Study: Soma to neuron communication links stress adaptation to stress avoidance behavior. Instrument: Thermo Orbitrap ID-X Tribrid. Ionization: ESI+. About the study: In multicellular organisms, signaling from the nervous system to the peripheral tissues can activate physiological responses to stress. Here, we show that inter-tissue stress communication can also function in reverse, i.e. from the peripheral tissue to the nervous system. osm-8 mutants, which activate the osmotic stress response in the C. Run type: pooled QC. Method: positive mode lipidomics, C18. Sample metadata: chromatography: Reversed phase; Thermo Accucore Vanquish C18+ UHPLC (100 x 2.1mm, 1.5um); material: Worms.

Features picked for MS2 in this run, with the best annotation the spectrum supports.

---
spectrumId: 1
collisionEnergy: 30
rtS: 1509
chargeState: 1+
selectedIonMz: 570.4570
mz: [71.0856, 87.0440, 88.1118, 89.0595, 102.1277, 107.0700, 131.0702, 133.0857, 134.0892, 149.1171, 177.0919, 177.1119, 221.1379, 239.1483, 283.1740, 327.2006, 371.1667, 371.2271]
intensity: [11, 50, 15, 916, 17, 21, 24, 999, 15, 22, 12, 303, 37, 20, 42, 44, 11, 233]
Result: C29H64NO9+; most likely C29H60O9 as [M+NH4]+. No structure assigned. Likely class: Organooxygen compounds. Confidence 0.96.
Possible structures for C29H60O9 [M+NH4]+ (probability): CCCCCCCCCCCC(C)OCCOCCOCCOCCOCCOCCOCCOCCO, p=26%; CCCCCCCCCCCCCOCCOCCOCCOCCOCCOCCOCCOCCO, p=14%; CCCCCCCCCCC(CC)OCCOCCOCCOCCOCCOCCOCCOCCO (in silico), p=4%; CCCCCCC(CCCCCC)OCCOCCOCCOCCOCCOCCOCCOCCO (in silico), p=3%; something else, p=53%

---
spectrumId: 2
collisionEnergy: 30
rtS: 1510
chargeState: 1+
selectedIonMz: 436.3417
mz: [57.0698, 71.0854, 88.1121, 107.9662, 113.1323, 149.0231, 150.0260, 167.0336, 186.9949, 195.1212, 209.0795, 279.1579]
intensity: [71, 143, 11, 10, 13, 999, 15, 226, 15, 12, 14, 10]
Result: C26H46NO4+; most likely C26H42O4 as [M+NH4]+. No structure assigned. Likely class: Benzene and substituted derivatives. Confidence 0.96.

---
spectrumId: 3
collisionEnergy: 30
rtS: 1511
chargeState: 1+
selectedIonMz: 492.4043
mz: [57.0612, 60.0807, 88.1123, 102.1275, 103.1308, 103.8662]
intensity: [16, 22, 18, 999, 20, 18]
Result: Tentative composition C30H54NO4+. Confidence 0.51.

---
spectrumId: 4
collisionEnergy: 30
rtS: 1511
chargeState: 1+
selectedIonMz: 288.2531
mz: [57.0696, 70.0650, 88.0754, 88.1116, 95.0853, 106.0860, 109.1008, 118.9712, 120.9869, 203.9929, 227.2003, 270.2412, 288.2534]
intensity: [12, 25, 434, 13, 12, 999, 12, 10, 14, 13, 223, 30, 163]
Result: Neutral formula C16H33NO3 ([M+H]+); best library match Lauryl diethanolamide, SMILES CCCCCCCCCCCC(=O)N(CCO)CCO. Chain isomers are possible. Belongs to Lipids and lipid-like molecules / Fatty Acyls.

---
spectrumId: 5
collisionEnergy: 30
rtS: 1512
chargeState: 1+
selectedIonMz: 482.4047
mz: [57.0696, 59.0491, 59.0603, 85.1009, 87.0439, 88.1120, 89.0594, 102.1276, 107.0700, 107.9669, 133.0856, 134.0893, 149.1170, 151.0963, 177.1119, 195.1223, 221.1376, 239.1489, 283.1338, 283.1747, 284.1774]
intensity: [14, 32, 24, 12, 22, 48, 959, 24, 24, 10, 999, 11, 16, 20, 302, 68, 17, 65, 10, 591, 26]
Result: C25H56NO7+; most likely C25H52O7 as [M+NH4]+. No structure assigned. Likely class: Organooxygen compounds. Confidence 0.93.
Possible structures for C25H52O7 [M+NH4]+ (probability): CCCCCCCCCCCCCOCCOCCOCCOCCOCCOCCO, p=28%; CCCCCCCCCCCC(C)OCCOCCOCCOCCOCCOCCO (in silico), p=6%; something else, p=66%

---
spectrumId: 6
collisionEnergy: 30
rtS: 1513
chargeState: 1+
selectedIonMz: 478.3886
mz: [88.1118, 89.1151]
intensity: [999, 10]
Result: The ion is C29H52NO4+. Likely class: Steroids and steroid derivatives. Confidence 0.91.

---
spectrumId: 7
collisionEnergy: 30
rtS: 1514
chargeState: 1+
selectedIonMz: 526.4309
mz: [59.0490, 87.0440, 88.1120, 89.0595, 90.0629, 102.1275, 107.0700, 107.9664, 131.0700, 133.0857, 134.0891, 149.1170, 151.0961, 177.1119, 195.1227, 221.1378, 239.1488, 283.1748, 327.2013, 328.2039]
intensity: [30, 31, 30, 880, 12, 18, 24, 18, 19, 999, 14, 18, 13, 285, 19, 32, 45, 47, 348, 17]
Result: C27H60NO8+; most likely C27H56O8 as [M+NH4]+. No structure assigned. Likely class: Organooxygen compounds. Confidence 0.99.
Possible structures for C27H56O8 [M+NH4]+ (probability): CCCCCCCCCCCCCOCCOCCOCCOCCOCCOCCOCCO, p=19%; CCCCCCCCCCCC(C)OCCOCCOCCOCCOCCOCCOCCO (in silico), p=10%; something else, p=71%

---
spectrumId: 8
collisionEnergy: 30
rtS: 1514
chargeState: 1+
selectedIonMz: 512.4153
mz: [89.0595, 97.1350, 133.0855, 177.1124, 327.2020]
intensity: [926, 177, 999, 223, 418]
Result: C26H58NO8+; most likely C26H54O8 as [M+NH4]+. No structure assigned. Confidence 0.96.
Possible structures for C26H54O8 [M+NH4]+ (probability): Dodecylheptaglycol, CCCCCCCCCCCCOCCOCCOCCOCCOCCOCCOCCO, p=30%; CCCCCCCCCCC(C)OCCOCCOCCOCCOCCOCCOCCO (in silico), p=5%; something else, p=65%

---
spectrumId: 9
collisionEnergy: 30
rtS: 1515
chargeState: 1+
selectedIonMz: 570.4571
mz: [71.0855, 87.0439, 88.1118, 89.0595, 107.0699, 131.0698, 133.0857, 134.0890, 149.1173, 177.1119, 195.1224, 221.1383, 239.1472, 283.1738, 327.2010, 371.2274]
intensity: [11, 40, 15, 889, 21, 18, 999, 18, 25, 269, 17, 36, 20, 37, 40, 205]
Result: C29H64NO9+; most likely C29H60O9 as [M+NH4]+. No structure assigned. Likely class: Organooxygen compounds. Confidence 0.96.
Possible structures for C29H60O9 [M+NH4]+ (probability): CCCCCCCCCCCC(C)OCCOCCOCCOCCOCCOCCOCCOCCO, p=26%; CCCCCCCCCCCCCOCCOCCOCCOCCOCCOCCOCCOCCO, p=14%; CCCCCCCCCCC(CC)OCCOCCOCCOCCOCCOCCOCCOCCO (in silico), p=4%; CCCCCCC(CCCCCC)OCCOCCOCCOCCOCCOCCOCCOCCO (in silico), p=3%; something else, p=53%

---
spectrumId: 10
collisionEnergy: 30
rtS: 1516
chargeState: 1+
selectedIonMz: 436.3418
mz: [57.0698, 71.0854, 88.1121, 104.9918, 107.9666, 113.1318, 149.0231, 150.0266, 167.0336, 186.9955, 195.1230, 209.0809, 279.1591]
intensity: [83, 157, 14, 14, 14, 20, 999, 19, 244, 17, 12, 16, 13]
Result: C26H46NO4+; most likely C26H42O4 as [M+NH4]+. No structure assigned. Likely class: Benzene and substituted derivatives. Confidence 0.96.

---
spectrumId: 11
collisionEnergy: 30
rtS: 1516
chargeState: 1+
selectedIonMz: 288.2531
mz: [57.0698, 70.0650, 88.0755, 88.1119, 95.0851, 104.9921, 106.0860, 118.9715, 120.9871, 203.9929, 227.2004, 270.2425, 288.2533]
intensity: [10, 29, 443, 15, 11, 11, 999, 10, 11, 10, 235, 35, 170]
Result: [M+H]+, C16H33NO3, CCCCCCCCCCCC(=O)N(CCO)CCO, Lauryl diethanolamide [level 2] Branching and double-bond position are not determined by this spectrum. Compound class: Lipids and lipid-like molecules / Fatty Acyls.

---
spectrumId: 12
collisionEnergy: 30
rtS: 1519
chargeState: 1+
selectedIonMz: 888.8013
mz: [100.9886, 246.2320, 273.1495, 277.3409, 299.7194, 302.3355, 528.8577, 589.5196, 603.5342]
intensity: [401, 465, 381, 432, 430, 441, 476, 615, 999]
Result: Level 3: TG 53:3 | C56H102O6 | [M+NH4]+. Sum composition; the individual chains are not resolved.

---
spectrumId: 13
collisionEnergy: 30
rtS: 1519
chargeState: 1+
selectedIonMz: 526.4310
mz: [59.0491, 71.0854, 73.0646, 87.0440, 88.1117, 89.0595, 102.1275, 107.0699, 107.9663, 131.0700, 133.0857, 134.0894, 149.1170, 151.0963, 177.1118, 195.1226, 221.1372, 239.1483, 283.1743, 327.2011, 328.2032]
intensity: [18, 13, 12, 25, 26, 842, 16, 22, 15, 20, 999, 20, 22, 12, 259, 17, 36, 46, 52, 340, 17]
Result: C27H60NO8+; most likely C27H56O8 as [M+NH4]+. No structure assigned. Likely class: Organooxygen compounds. Confidence 0.99.
Possible structures for C27H56O8 [M+NH4]+ (probability): CCCCCCCCCCCCCOCCOCCOCCOCCOCCOCCOCCO, p=19%; CCCCCCCCCCCC(C)OCCOCCOCCOCCOCCOCCOCCO (in silico), p=10%; something else, p=71%

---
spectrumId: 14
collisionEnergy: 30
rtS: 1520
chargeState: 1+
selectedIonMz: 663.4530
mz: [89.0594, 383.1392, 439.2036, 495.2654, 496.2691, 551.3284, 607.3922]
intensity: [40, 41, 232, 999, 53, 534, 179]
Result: [M+H]+, C42H63O4P, C(C)(C)(C)c1cc(C(C)(C)C)ccc1OP(=O)(Oc1ccc(C(C)(C)C)cc1C(C)(C)C)Oc1ccc(C(C)(C)C)cc1C(C)(C)C, Tris(2,4-di-tert-butylphenyl)phosphate [level 2]

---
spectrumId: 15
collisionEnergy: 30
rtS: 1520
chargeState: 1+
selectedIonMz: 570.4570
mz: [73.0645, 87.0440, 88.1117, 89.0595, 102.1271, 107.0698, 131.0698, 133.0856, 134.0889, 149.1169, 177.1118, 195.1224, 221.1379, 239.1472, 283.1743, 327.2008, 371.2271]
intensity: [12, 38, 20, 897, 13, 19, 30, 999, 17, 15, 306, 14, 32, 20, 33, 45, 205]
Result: C29H64NO9+; most likely C29H60O9 as [M+NH4]+. No structure assigned. Confidence 0.96.
Possible structures for C29H60O9 [M+NH4]+ (probability): CCCCCCCCCCCC(C)OCCOCCOCCOCCOCCOCCOCCOCCO, p=26%; CCCCCCCCCCCCCOCCOCCOCCOCCOCCOCCOCCOCCO, p=14%; CCCCCCCCCCC(CC)OCCOCCOCCOCCOCCOCCOCCOCCO (in silico), p=4%; CCCCCCC(CCCCCC)OCCOCCOCCOCCOCCOCCOCCOCCO (in silico), p=3%; something else, p=53%

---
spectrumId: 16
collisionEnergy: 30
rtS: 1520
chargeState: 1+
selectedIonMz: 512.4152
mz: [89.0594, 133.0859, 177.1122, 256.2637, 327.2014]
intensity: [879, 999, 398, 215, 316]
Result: The ion is C26H58NO8+. Likely class: Organooxygen compounds. Confidence 0.99.

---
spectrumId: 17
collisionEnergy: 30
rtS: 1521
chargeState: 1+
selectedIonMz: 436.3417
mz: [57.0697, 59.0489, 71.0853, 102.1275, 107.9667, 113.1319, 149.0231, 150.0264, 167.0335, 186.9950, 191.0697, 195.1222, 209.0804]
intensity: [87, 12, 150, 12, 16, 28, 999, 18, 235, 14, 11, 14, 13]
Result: C26H46NO4+; most likely C26H42O4 as [M+NH4]+. No structure assigned. Likely class: Benzene and substituted derivatives. Confidence 0.95.

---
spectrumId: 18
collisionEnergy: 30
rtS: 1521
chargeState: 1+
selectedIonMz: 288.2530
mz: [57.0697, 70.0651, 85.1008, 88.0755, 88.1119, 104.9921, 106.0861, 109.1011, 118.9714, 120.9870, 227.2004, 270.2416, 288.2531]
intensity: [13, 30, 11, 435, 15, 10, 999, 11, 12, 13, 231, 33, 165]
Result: Level 2: Lauryl diethanolamide | C16H33NO3 | [M+H]+ | CCCCCCCCCCCC(=O)N(CCO)CCO Chain, branch and double-bond positions are not determined.

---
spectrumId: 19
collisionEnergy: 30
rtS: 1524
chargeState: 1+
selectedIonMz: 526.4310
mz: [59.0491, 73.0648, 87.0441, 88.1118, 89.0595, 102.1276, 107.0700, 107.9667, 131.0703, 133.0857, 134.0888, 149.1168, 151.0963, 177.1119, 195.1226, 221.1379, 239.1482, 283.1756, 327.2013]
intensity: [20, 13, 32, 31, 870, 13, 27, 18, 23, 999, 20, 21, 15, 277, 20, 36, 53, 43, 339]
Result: C27H60NO8+; most likely C27H56O8 as [M+NH4]+. No structure assigned. Confidence 0.99.
Possible structures for C27H56O8 [M+NH4]+ (probability): CCCCCCCCCCCCCOCCOCCOCCOCCOCCOCCOCCO, p=19%; CCCCCCCCCCCC(C)OCCOCCOCCOCCOCCOCCOCCO (in silico), p=10%; something else, p=71%

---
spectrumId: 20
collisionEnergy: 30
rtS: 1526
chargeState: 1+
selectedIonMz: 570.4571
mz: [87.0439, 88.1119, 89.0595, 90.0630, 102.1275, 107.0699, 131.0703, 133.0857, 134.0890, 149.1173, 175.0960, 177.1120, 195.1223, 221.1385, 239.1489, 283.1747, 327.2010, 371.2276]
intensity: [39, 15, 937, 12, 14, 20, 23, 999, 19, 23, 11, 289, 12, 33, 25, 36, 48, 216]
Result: C29H64NO9+; most likely C29H60O9 as [M+NH4]+. No structure assigned. Likely class: Organooxygen compounds. Confidence 0.96.
Possible structures for C29H60O9 [M+NH4]+ (probability): CCCCCCCCCCCC(C)OCCOCCOCCOCCOCCOCCOCCOCCO, p=26%; CCCCCCCCCCCCCOCCOCCOCCOCCOCCOCCOCCOCCO, p=14%; CCCCCCCCCCC(CC)OCCOCCOCCOCCOCCOCCOCCOCCO (in silico), p=4%; CCCCCCC(CCCCCC)OCCOCCOCCOCCOCCOCCOCCOCCO (in silico), p=3%; something else, p=53%

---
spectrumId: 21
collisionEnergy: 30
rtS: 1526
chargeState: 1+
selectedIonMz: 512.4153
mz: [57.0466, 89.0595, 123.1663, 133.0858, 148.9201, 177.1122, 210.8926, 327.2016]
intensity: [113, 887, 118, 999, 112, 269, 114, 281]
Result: C26H58NO8+; most likely C26H54O8 as [M+NH4]+. No structure assigned. Likely class: Organooxygen compounds. Confidence 0.95.
Possible structures for C26H54O8 [M+NH4]+ (probability): Dodecylheptaglycol, CCCCCCCCCCCCOCCOCCOCCOCCOCCOCCOCCO, p=30%; CCCCCCCCCCC(C)OCCOCCOCCOCCOCCOCCOCCO (in silico), p=5%; something else, p=65%

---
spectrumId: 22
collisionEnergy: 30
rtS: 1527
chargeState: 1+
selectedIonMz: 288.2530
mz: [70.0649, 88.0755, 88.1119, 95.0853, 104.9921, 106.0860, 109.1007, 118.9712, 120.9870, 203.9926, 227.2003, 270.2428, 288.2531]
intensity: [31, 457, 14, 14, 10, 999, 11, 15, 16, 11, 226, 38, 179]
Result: Putatively Lauryl diethanolamide (C16H33NO3, [M+H]+): OCCN(CCO)C(=O)CCCCCCCCCCC Chain isomers are possible. (Fatty Acyls)

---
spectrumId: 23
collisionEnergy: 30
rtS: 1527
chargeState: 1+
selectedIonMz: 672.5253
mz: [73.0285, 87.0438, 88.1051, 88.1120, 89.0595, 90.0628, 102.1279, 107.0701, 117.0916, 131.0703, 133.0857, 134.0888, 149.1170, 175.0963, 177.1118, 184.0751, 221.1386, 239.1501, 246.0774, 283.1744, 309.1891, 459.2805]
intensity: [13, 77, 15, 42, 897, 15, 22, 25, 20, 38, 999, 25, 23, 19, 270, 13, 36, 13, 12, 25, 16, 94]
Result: C34H74NO11+; most likely C34H70O11 as [M+NH4]+. No structure assigned. Likely class: Organooxygen compounds. Confidence 0.92.
Possible structures for C34H70O11 [M+NH4]+ (probability): CCCCCCCCCCCCCCOCCOCCOCCOCCOCCOCCOCCOCCOCCOCCO, p=28%; CCCCCCCCCCCCC(C)OCCOCCOCCOCCOCCOCCOCCOCCOCCOCCO (in silico), p=5%; something else, p=67%

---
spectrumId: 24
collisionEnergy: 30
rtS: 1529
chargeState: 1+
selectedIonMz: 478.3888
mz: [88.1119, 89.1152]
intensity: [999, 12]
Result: The ion is C29H52NO4+. Likely class: Steroids and steroid derivatives. Confidence 0.92.

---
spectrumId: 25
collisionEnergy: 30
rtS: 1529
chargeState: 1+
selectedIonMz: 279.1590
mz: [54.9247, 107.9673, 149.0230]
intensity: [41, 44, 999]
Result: The ion is C16H23O4+. Likely class: Benzene and substituted derivatives. Confidence 1.00.
Possible structures for C16H22O4 [M+H]+ (probability): Dibutyl phthalate, CCCCOC(=O)c1ccccc1C(=O)OCCCC, p=24%; Octyl hydrogen phthalate, CCCCCCCCOC(=O)c1ccccc1C(=O)O, p=4%; Diisobutyl phthalate, CC(C)COC(=O)c1ccccc1C(=O)OCC(C)C, p=4%; something else, p=68%
